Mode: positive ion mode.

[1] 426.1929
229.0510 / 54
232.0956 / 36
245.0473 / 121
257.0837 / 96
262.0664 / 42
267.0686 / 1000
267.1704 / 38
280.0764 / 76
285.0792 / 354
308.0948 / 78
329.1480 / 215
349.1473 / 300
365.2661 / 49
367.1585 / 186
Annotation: No annotation. RT 689 s.

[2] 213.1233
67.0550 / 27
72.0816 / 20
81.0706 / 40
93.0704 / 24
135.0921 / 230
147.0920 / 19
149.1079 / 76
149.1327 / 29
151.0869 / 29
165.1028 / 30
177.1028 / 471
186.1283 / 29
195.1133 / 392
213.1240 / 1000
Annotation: The ion is C10H17N2O3+. RT 690 s.
Peak assignments: 67.0550 C5H7+ loss of C5H10N2O3 | 72.0816 C4H10N+ loss of C6H7NO3 | 81.0706 C6H9+ loss of C4H8N2O3 | 93.0704 C7H9+ loss of C3H8N2O3 | 135.0921 C8H11N2+ loss of C2H6O3 | 147.0920 C9H11N2+ loss of CH6O3 | 149.1079 C9H13N2+ loss of CH2O2 + H2O | 151.0869 C8H11N2O+ loss of C2H6O2 | 165.1028 C9H13N2O+ loss of CH4O2 | 177.1028 C10H13N2O+ loss of 2 H2O | 195.1133 C10H15N2O2+ loss of H2O | 213.1240 C10H17N2O3+ (precursor)

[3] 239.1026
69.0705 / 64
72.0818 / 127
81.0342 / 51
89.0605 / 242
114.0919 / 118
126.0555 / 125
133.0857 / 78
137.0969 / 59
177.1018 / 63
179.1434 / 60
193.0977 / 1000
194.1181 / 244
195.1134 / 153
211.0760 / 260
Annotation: Likely formula C11H14N2O4 ([M+H]+, ion C11H15N2O4+). RT 690 s.
Peak assignments: 69.0705 C5H9+ loss of C6H6N2O4 | 72.0818 C4H10N+ loss of C7H5NO4 | 81.0342 C5H5O+ loss of C6H10N2O3 | 89.0605 C4H9O2+ loss of C7H6N2O2 | 114.0919 C6H12NO+ loss of C5H3NO3 | 126.0555 C6H8NO2+ loss of C5H7NO2 | 137.0969 C9H13O+ loss of C2H2N2O3 | 193.0977 C10H13N2O2+ loss of CH2O2 | 195.1134 C10H15N2O2+ loss of CO2

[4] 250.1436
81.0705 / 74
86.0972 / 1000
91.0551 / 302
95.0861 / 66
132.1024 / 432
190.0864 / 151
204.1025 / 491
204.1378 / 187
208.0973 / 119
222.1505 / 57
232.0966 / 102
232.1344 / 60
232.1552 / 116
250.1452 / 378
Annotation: The ion is C14H20NO3+. RT 690 s.
Peak assignments: 81.0705 C6H9+ loss of C8H11NO3 | 86.0972 C5H12N+ loss of C9H8O3 | 91.0551 C7H7+ loss of C7H13NO3 | 95.0861 C7H11+ loss of C7H9NO3 | 132.1024 C6H14NO2+ loss of C8H6O | 190.0864 C11H12NO2+ loss of C3H8O | 204.1025 C12H14NO2+ loss of C2H6O | 208.0973 C11H14NO3+ loss of C3H6 | 222.1505 C13H20NO2+ loss of CO | 232.1344 C14H18NO2+ loss of H2O | 250.1452 C14H20NO3+ (precursor)

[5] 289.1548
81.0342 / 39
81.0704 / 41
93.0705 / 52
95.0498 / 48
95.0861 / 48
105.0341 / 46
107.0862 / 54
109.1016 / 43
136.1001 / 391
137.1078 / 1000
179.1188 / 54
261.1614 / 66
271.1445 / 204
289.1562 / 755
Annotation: Tentative composition C16H21N2O3+. RT 691 s.
Peak assignments: 81.0704 C6H9+ | 93.0705 C7H9+ loss of C9H12N2O3 | 95.0498 C6H7O+ loss of C10H14N2O2 | 95.0861 C7H11+ loss of C9H10N2O3 | 105.0341 C7H5O+ loss of C9H16N2O2 | 107.0862 C8H11+ loss of C8H10N2O3 | 109.1016 C8H13+ loss of C8H8N2O3 | 136.1001 C8H12N2+• | 137.1078 C8H13N2+ loss of C8H8O3 | 179.1188 C10H15N2O+ loss of C6H6O2 | 261.1614 C15H21N2O2+ loss of CO | 271.1445 C16H19N2O2+ loss of H2O | 289.1562 C16H21N2O3+ (precursor)

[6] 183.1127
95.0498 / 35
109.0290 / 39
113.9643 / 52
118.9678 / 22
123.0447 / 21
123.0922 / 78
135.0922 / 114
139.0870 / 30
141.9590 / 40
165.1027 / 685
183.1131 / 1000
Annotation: The ion is C9H15N2O2+. RT 692 s.
Peak assignments: 95.0498 C6H7O+ loss of C3H8N2O | 109.0290 C6H5O2+ loss of C3H10N2 | 123.0922 C7H11N2+ loss of C2H4O2 | 135.0922 C8H11N2+ loss of CH4O2 | 139.0870 C7H11N2O+ loss of C2H4O | 165.1027 C9H13N2O+ loss of H2O | 183.1131 C9H15N2O2+ (precursor)

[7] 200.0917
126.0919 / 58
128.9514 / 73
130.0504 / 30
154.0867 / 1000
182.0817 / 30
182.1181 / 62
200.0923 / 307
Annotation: The ion is C9H14NO4+. Class: Carboxylic acids and derivatives. RT 693 s.
Peak assignments: 126.0919 C7H12NO+ loss of C2H2O3 | 154.0867 C8H12NO2+ loss of CH2O2 | 200.0923 C9H14NO4+ (precursor)

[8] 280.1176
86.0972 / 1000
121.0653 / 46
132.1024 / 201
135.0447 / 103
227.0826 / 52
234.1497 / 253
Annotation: Tentative composition C14H18NO5+. RT 694 s.
Peak assignments: 86.0972 C5H12N+ loss of C9H6O5 | 121.0653 C8H9O+ loss of C6H9NO4 | 132.1024 C6H14NO2+ loss of C8H4O3 | 135.0447 C8H7O2+ loss of C6H11NO3

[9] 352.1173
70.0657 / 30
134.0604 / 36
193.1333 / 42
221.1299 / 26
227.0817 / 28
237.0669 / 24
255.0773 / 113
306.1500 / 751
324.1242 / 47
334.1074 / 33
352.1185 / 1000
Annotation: No annotation. RT 696 s.

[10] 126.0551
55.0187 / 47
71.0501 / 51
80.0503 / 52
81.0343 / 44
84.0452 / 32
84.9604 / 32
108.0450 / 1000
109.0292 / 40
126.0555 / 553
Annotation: The ion is C6H8NO2+. Possibly formed in the source. RT 698 s.
Peak assignments: 55.0187 C3H3O+ loss of C3H5NO | 71.0501 C4H7O+ loss of C2HNO | 80.0503 C5H6N+ loss of CH2O2 | 81.0343 C5H5O+ loss of CH3NO | 108.0450 C6H6NO+ loss of H2O | 109.0292 C6H5O2+ loss of NH3 | 126.0555 C6H8NO2+ (precursor)

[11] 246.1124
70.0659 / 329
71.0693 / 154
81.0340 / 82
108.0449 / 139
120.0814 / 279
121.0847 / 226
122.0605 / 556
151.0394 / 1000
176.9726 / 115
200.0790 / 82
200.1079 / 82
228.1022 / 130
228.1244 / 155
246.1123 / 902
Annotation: The ion is C14H16NO3+. RT 699 s.
Peak assignments: 70.0659 C4H8N+ loss of C10H8O3 | 81.0340 C5H5O+ loss of C9H11NO2 | 108.0449 C6H6NO+ loss of C8H10O2 | 120.0814 C8H10N+ loss of C6H6O3 | 122.0605 C7H8NO+ loss of C7H8O2 | 151.0394 C8H7O3+ loss of C6H9N | 200.1079 C13H14NO+ loss of CH2O2 | 228.1022 C14H14NO2+ loss of H2O | 246.1123 C14H16NO3+ (precursor)

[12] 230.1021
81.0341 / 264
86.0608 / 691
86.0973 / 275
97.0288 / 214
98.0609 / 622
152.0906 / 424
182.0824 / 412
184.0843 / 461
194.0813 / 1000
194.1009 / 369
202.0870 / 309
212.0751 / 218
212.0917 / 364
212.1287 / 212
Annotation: The ion is C10H16NO5+. RT 702 s.
Peak assignments: 81.0341 C5H5O+ loss of C5H11NO4 | 86.0608 C4H8NO+ loss of C6H8O4 | 86.0973 C5H12N+ loss of C5H4O5 | 97.0288 C5H5O2+ loss of C5H11NO3 | 98.0609 C5H8NO+ loss of C5H8O4 | 182.0824 C9H12NO3+ loss of CH4O2 | 194.0813 C10H12NO3+ loss of 2 H2O

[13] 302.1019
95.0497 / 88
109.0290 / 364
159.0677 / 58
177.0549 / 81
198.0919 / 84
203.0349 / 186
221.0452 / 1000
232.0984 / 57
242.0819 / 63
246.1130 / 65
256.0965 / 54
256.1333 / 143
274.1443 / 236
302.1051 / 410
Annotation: Tentative composition C16H16NO5+. Another ion of the same compound would help confirm this. RT 704 s.
Peak assignments: 95.0497 C6H7O+ | 109.0290 C6H5O2+ loss of C10H11NO3 | 177.0549 C10H9O3+ loss of C6H7NO2 | 198.0919 C13H12NO+ loss of C3H4O4 | 203.0349 C11H7O4+ loss of C5H9NO | 221.0452 C11H9O5+ loss of C5H7N | 232.0984 C13H14NO3+ loss of C3H2O2 | 242.0819 C14H12NO3+ loss of C2H4O2 | 246.1130 C14H16NO3+ loss of C2O2 | 302.1051 C16H16NO5+ (precursor)

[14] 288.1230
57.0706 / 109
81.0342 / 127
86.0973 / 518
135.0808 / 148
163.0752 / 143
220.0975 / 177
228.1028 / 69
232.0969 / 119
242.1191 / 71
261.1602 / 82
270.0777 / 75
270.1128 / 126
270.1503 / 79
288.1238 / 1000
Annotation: The ion is C16H18NO4+. RT 707 s.
Peak assignments: 57.0706 C4H9+ | 81.0342 C5H5O+ | 86.0973 C5H12N+ | 135.0808 C9H11O+ loss of C7H7NO3 | 163.0752 C10H11O2+ loss of C6H7NO2 | 220.0975 C12H14NO3+ loss of C4H4O | 228.1028 C14H14NO2+ loss of C2H4O2 | 242.1191 C15H16NO2+ loss of CH2O2 | 270.1128 C16H16NO3+ loss of H2O | 288.1238 C16H18NO4+ (precursor)

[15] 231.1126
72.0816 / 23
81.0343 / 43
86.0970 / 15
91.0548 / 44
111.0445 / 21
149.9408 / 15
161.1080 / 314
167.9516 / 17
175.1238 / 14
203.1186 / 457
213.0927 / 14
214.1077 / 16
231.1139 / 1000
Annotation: The ion is C13H15N2O2+. RT 709 s.
Peak assignments: 72.0816 C4H10N+ loss of C9H5NO2 | 81.0343 C5H5O+ loss of C8H10N2O | 91.0548 C7H7+ loss of C6H8N2O2 | 111.0445 C6H7O2+ loss of C7H8N2 | 161.1080 C10H13N2+ loss of C3H2O2 | 203.1186 C12H15N2O+ loss of CO | 231.1139 C13H15N2O2+ (precursor)

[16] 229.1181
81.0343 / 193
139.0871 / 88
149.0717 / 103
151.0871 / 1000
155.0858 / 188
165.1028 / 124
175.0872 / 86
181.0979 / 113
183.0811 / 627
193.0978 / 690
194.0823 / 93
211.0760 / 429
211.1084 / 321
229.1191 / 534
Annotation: Likely formula C10H16N2O4 ([M+H]+, ion C10H17N2O4+). RT 709 s.
Peak assignments: 81.0343 C5H5O+ loss of C5H12N2O3 | 139.0871 C7H11N2O+ loss of C3H6O3 | 149.0717 C8H9N2O+ loss of C2H8O3 | 151.0871 C8H11N2O+ loss of C2H6O3 | 165.1028 C9H13N2O+ loss of CH2O2 + H2O | 175.0872 C10H11N2O+ loss of 3 H2O | 181.0979 C9H13N2O2+ loss of CH4O2 | 193.0978 C10H13N2O2+ loss of 2 H2O | 194.0823 C10H12NO3+ loss of H2O + NH3 | 211.1084 C10H15N2O3+ loss of H2O | 229.1191 C10H17N2O4+ (precursor)

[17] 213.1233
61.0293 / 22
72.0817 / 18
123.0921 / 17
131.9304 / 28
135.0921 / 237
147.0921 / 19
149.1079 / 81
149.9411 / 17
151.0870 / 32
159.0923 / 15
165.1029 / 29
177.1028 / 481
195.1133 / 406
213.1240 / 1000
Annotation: The ion is C10H17N2O3+. RT 712 s.
Peak assignments: 61.0293 C2H5O2+ loss of C8H12N2O | 135.0921 C8H11N2+ loss of C2H6O3 | 149.1079 C9H13N2+ loss of CH2O2 + H2O | 151.0870 C8H11N2O+ loss of C2H6O2 | 165.1029 C9H13N2O+ loss of CH4O2 | 177.1028 C10H13N2O+ loss of 2 H2O | 195.1133 C10H15N2O2+ loss of H2O | 213.1240 C10H17N2O3+ (precursor)

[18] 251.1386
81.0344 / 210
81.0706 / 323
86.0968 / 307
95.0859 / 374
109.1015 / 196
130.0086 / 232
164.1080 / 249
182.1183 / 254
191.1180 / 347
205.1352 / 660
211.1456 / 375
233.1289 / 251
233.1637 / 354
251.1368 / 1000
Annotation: Likely formula C13H18N2O3 ([M+H]+, ion C13H19N2O3+). RT 713 s.
Possible structures for C13H18N2O3 [M+H]+ (probability): 0.49 Heptabarb, CCC1(C2=CCCCCC2)C(=O)NC(=O)NC1=O | 0.51 none of these
Peak assignments: 81.0344 C5H5O+ loss of C8H14N2O2 | 81.0706 C6H9+ loss of C7H10N2O3 | 86.0968 C5H12N+ loss of C8H7NO3 | 95.0859 C7H11+ loss of C6H8N2O3 | 109.1015 C8H13+ loss of C5H6N2O3 | 164.1080 C10H14NO+ loss of C3H5NO2 | 182.1183 C10H16NO2+ loss of C3H3NO | 191.1180 C11H15N2O+ loss of C2H4O2 | 205.1352 C12H17N2O+ loss of CH2O2 | 233.1289 C13H17N2O2+ loss of H2O

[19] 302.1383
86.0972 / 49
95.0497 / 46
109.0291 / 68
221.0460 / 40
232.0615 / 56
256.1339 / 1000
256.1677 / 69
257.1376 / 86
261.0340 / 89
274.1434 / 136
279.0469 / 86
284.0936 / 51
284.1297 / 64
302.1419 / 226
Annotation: The ion is C17H20NO4+. RT 713 s.
Possible structures for C17H19NO4 [M+H]+ (probability): 0.05 3-(4-nitrophenyl)adamantane-1-carboxylic acid, O=C(O)C12CC3CC(C1)CC(c1ccc([N+](=O)[O-])cc1)(C3)C2 | 0.05 O=C(O)C(Cc1ccccc1)N1C(=O)C2CCCCC2C1=O | 0.90 none of these
Peak assignments: 86.0972 C5H12N+ | 95.0497 C6H7O+ | 109.0291 C6H5O2+ loss of C11H15NO2 | 232.0615 C12H10NO4+ loss of C5H10 | 256.1339 C16H18NO2+ loss of CH2O2 | 284.1297 C17H18NO3+ loss of H2O | 302.1419 C17H20NO4+ (precursor)

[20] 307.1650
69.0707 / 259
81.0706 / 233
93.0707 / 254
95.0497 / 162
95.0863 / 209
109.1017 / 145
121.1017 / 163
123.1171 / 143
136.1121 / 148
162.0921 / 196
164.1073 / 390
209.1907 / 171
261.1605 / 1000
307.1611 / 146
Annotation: Likely formula C16H22N2O4 ([M+H]+, ion C16H23N2O4+). RT 714 s.
Peak assignments: 69.0707 C5H9+ | 81.0706 C6H9+ | 93.0707 C7H9+ | 95.0497 C6H7O+ | 95.0863 C7H11+ | 109.1017 C8H13+ loss of C8H10N2O4 | 121.1017 C9H13+ loss of C7H10N2O4 | 123.1171 C9H15+ loss of C7H8N2O4 | 136.1121 C9H14N+ loss of C7H9NO4 | 162.0921 C10H12NO+ loss of C6H11NO3 | 164.1073 C10H14NO+ loss of C6H9NO3 | 261.1605 C15H21N2O2+ loss of CH2O2

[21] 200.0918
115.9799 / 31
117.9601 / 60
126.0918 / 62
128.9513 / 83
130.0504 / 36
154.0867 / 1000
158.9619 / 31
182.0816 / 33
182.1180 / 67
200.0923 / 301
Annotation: The ion is C9H14NO4+. Class: Carboxylic acids and derivatives. RT 716 s.
Peak assignments: 126.0918 C7H12NO+ loss of C2H2O3 | 154.0867 C8H12NO2+ loss of CH2O2 | 200.0923 C9H14NO4+ (precursor)

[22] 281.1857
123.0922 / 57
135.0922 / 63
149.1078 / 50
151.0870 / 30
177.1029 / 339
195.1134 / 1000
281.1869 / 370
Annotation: The ion is C15H25N2O3+. RT 718 s.
Peak assignments: 123.0922 C7H11N2+ loss of C8H14O3 | 135.0922 C8H11N2+ loss of C7H14O3 | 149.1078 C9H13N2+ loss of C6H12O3 | 177.1029 C10H13N2O+ loss of C5H12O2 | 195.1134 C10H15N2O2+ loss of C5H10O | 281.1869 C15H25N2O3+ (precursor)

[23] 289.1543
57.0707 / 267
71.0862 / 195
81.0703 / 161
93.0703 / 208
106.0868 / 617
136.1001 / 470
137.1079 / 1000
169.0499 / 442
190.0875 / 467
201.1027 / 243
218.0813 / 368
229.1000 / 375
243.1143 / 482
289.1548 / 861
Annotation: Tentative composition C16H21N2O3+. RT 721 s.
Peak assignments: 57.0707 C4H9+ | 71.0862 C5H11+ | 81.0703 C6H9+ | 93.0703 C7H9+ loss of C9H12N2O3 | 106.0868 C4H12NO2+ loss of C12H9NO | 136.1001 C8H12N2+• | 137.1079 C8H13N2+ loss of C8H8O3 | 190.0875 C11H12NO2+ loss of C5H9NO | 201.1027 C12H13N2O+ loss of C4H8O2 | 218.0813 C12H12NO3+ loss of C4H9N | 243.1143 C14H15N2O2+ loss of C2H6O | 289.1548 C16H21N2O3+ (precursor)

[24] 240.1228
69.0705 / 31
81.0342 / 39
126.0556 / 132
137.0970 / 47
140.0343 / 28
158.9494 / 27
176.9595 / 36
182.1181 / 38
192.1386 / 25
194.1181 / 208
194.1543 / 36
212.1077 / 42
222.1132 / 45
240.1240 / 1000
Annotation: The ion is C12H18NO4+. RT 728 s.
Peak assignments: 69.0705 C5H9+ loss of C7H9NO4 | 81.0342 C5H5O+ loss of C7H13NO3 | 126.0556 C6H8NO2+ loss of C6H10O2 | 137.0970 C9H13O+ loss of C3H5NO3 | 140.0343 C6H6NO3+ loss of C6H12O | 182.1181 C10H16NO2+ loss of C2H2O2 | 194.1181 C11H16NO2+ loss of CH2O2 | 222.1132 C12H16NO3+ loss of H2O | 240.1240 C12H18NO4+ (precursor)

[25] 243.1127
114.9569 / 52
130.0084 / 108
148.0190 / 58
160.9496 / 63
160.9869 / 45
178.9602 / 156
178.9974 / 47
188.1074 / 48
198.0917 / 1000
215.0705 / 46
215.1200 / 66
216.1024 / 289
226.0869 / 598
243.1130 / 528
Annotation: The ion is C14H15N2O2+. RT 730 s.
Peak assignments: 188.1074 C12H14NO+ loss of C2HNO | 198.0917 C13H12NO+ loss of CH3NO | 216.1024 C13H14NO2+ loss of HCN | 226.0869 C14H12NO2+ loss of NH3 | 243.1130 C14H15N2O2+ (precursor)

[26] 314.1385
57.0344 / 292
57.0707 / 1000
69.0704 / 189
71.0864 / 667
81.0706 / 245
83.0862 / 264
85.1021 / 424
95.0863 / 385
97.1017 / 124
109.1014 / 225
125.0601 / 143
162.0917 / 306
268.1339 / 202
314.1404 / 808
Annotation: The ion is C18H20NO4+. RT 732 s.
Peak assignments: 57.0344 C3H5O+ | 57.0707 C4H9+ | 69.0704 C5H9+ | 71.0864 C5H11+ | 81.0706 C6H9+ | 83.0862 C6H11+ | 85.1021 C6H13+ | 95.0863 C7H11+ | 97.1017 C7H13+ | 109.1014 C8H13+ | 125.0601 C7H9O2+ loss of C11H11NO2 | 162.0917 C10H12NO+ loss of C8H8O3 | 268.1339 C17H18NO2+ loss of CH2O2 | 314.1404 C18H20NO4+ (precursor)

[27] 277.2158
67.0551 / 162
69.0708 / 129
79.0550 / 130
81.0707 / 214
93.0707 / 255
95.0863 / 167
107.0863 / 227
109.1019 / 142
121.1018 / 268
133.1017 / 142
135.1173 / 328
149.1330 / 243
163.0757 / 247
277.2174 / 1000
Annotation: The ion is C18H29O2+. Class: Fatty Acyls. RT 734 s.
Peak assignments: 67.0551 C5H7+ | 69.0708 C5H9+ | 79.0550 C6H7+ loss of C12H22O2 | 81.0707 C6H9+ loss of C12H20O2 | 93.0707 C7H9+ loss of C11H20O2 | 95.0863 C7H11+ loss of C11H18O2 | 107.0863 C8H11+ loss of C10H18O2 | 109.1019 C8H13+ loss of C10H16O2 | 121.1018 C9H13+ loss of C9H16O2 | 133.1017 C10H13+ loss of C8H16O2 | 135.1173 C10H15+ loss of C8H14O2 | 149.1330 C11H17+ loss of C7H12O2 | 163.0757 C10H11O2+ loss of C8H18 | 277.2174 C18H29O2+ (precursor)

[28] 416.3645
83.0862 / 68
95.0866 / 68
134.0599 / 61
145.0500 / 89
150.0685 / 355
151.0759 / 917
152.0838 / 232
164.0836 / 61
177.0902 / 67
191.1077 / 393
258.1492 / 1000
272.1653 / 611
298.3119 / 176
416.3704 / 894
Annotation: No confident match or formula. RT 735 s.

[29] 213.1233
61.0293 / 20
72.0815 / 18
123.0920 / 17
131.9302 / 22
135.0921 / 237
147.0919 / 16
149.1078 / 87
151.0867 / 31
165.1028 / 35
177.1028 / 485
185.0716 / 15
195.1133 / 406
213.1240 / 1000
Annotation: The ion is C10H17N2O3+. Class: Diazines. RT 735 s.
Peak assignments: 61.0293 C2H5O2+ loss of C8H12N2O | 135.0921 C8H11N2+ loss of C2H6O3 | 149.1078 C9H13N2+ loss of CH2O2 + H2O | 151.0867 C8H11N2O+ loss of C2H6O2 | 165.1028 C9H13N2O+ loss of CH4O2 | 177.1028 C10H13N2O+ loss of 2 H2O | 195.1133 C10H15N2O2+ loss of H2O | 213.1240 C10H17N2O3+ (precursor)

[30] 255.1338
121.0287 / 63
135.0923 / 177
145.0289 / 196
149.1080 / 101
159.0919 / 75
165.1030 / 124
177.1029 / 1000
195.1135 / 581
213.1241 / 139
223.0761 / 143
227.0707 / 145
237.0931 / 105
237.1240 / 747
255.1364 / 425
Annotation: Likely formula C12H18N2O4 ([M+H]+, ion C12H19N2O4+). RT 737 s.
Peak assignments: 121.0287 C7H5O2+ loss of C5H14N2O2 | 135.0923 C8H11N2+ loss of C4H8O4 | 145.0289 C9H5O2+ loss of C3H14N2O2 | 149.1080 C9H13N2+ loss of C3H6O4 | 159.0919 C10H11N2+ loss of C2H8O4 | 165.1030 C9H13N2O+ loss of C3H6O3 | 177.1029 C10H13N2O+ loss of C2H6O3 | 195.1135 C10H15N2O2+ loss of C2H4O2 | 213.1241 C10H17N2O3+ loss of C2H2O | 237.1240 C12H17N2O3+ loss of H2O | 255.1364 C12H19N2O4+ (precursor)

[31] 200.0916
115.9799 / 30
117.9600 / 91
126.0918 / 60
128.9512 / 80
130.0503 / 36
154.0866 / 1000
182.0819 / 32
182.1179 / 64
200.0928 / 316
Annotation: The ion is C9H14NO4+. RT 740 s.
Peak assignments: 126.0918 C7H12NO+ loss of C2H2O3 | 154.0866 C8H12NO2+ loss of CH2O2 | 200.0928 C9H14NO4+ (precursor)

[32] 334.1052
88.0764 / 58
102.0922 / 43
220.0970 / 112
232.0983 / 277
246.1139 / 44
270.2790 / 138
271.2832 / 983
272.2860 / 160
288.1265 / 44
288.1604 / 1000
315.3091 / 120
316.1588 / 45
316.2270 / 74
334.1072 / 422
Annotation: No annotation. RT 746 s.

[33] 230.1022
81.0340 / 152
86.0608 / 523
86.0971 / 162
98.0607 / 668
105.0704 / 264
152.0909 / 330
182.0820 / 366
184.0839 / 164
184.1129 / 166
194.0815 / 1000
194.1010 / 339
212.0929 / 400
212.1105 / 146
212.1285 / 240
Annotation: The ion is C10H16NO5+. RT 748 s.
Peak assignments: 81.0340 C5H5O+ loss of C5H11NO4 | 86.0608 C4H8NO+ loss of C6H8O4 | 86.0971 C5H12N+ loss of C5H4O5 | 98.0607 C5H8NO+ loss of C5H8O4 | 105.0704 C8H9+ loss of C2H7NO5 | 182.0820 C9H12NO3+ loss of CH4O2 | 194.0815 C10H12NO3+ loss of 2 H2O | 212.0929 C10H14NO4+ loss of H2O

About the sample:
Source given for the study: cereal vinegar sediment (food)
MS platform: Q Exactive HF-X
Extract: 80% methanol
Material: cereal vinegar sediment
Method: positive mode, HSS T3, Q Exactive HF-X
Dataset: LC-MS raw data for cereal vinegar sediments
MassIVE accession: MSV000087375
